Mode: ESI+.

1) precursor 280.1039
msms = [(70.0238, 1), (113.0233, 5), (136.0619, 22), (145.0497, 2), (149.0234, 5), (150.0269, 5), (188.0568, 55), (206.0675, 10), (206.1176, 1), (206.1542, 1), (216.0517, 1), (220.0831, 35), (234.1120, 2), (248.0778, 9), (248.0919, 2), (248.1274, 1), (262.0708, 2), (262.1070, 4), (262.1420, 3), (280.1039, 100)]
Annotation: Likely formula C11H13N5O4 ([M+H]+, ion C11H14N5O4+). Estimated probability 0.96. Elutes at 8.5 min.
Chance of each structure for C11H13N5O4 [M+H]+: COC(=O)CC(Nc1ncnc2nc[nH]c12)C(=O)OC (in silico): 17%; none of these: 83%
Peaks: 113.0233 C5H5O3+; 136.0619 C5H6N5+; 149.0234 C8H5O3+; 188.0568 C8H6N5O+ (loss of C3H8O3); 206.0675 C8H8N5O2+ (loss of C3H6O2); 220.0831 C9H10N5O2+ (loss of C2H4O2); 248.0778 C10H10N5O3+ (loss of CH4O); 280.1039 precursor

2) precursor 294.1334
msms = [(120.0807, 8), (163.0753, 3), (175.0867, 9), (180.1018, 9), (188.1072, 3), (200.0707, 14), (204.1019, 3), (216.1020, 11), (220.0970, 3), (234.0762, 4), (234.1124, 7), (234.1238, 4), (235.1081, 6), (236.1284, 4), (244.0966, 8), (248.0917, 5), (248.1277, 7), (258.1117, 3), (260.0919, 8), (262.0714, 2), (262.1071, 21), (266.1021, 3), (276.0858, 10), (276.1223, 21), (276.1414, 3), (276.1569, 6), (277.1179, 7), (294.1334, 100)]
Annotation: Ion formula C15H20NO5+; adduct and structure open. Estimated probability 1.00. Elutes at 8.6 min.
Peaks: 120.0807 C8H10N+; 163.0753 C10H11O2+; 180.1018 C10H14NO2+; 188.1072 C12H14NO+; 200.0707 C12H10NO2+ (loss of C3H10O3); 204.1019 C12H14NO2+ (loss of C3H6O3); 216.1020 C13H14NO2+ (loss of C2H6O3); 220.0970 C12H14NO3+ (loss of C3H6O2); 234.0762 C12H12NO4+ (loss of C3H8O); 234.1124 C13H16NO3+ (loss of C2H4O2); 236.1284 C13H18NO3+ (loss of C2H2O2); 244.0966 C14H14NO3+ (loss of CH6O2); 248.0917 C13H14NO4+ (loss of C2H6O); 248.1277 C14H18NO3+ (loss of CH2O2); 258.1117 C15H16NO3+ (loss of 2 H2O); 260.0919 C14H14NO4+ (loss of CH6O); 262.1071 C14H16NO4+ (loss of CH4O); 266.1021 C13H16NO5+ (loss of C2H4); 276.1223 C15H18NO4+ (loss of H2O); 294.1334 precursor

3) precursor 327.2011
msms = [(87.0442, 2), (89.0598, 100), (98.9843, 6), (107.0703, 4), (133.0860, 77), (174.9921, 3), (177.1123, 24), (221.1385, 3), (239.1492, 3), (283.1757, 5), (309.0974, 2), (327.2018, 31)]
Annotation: Ion formula C14H31O8+; adduct and structure open. Estimated probability 1.00. Elutes at 8.5 min.
Peaks: 89.0598 C4H9O2+; 107.0703 C4H11O3+; 133.0860 C6H13O3+; 177.1123 C8H17O4+; 283.1757 C12H27O7+ (loss of C2H4O); 327.2018 precursor

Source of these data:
Listed for the study as a whole: Synechococcus, environmental samples
MS platform: Q Exactive HF
Preparation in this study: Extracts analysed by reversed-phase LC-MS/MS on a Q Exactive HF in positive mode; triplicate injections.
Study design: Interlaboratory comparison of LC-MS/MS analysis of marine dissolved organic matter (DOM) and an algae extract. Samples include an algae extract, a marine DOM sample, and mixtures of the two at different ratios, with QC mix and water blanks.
Method: positive mode LC-MS/MS, Q Exactive HF
Study: DOM Interlab-LCMS 2021 - Lab24
